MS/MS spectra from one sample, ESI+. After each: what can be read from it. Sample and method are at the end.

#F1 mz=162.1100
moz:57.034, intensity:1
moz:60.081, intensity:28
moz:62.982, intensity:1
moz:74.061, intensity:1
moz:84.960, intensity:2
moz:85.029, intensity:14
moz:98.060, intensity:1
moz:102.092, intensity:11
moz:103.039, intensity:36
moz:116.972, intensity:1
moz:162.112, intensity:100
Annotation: Ion formula C7H16NO3+; adduct and structure open. RT = 0.5 min.
Fragment ions: m/z 162.112 C7H16NO3+ precursor; m/z 103.039 C4H7O3+ loss of C3H9N; m/z 102.092 C5H12NO+ loss of C2H4O2; m/z 85.029 C4H5O2+ loss of C3H11NO; m/z 60.081 C3H10N+

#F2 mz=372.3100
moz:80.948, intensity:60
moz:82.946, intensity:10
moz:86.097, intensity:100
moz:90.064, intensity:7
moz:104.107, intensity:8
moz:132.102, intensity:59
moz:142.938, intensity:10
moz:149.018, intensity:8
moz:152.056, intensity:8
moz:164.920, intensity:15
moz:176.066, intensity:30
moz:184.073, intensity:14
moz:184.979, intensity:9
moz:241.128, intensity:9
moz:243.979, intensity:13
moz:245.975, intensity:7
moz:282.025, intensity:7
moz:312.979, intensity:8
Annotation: Ion formula C21H42NO4+; adduct and structure open. RT = 0.5 min.
Fragment ions: m/z 132.102 C6H14NO2+; m/z 104.107 C5H14NO+; m/z 86.097 C5H12N+

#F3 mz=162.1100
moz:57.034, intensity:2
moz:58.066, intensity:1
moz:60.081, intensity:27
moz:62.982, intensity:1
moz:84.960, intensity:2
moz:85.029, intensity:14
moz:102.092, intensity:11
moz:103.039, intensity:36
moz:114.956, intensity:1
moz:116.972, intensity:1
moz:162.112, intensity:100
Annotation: Ion formula C7H16NO3+; adduct and structure open. RT = 0.5 min.
Fragment ions: m/z 162.112 C7H16NO3+ precursor; m/z 103.039 C4H7O3+ loss of C3H9N; m/z 102.092 C5H12NO+ loss of C2H4O2; m/z 85.029 C4H5O2+ loss of C3H11NO; m/z 60.081 C3H10N+; m/z 57.034 C3H5O+

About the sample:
Species: Papio
Mass spectrometer: Q Exactive
Preparation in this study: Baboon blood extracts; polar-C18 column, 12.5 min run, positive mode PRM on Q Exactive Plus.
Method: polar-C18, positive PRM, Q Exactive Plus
Material: blood
Data set: Massive UTEP BB Pos PRM 04192019
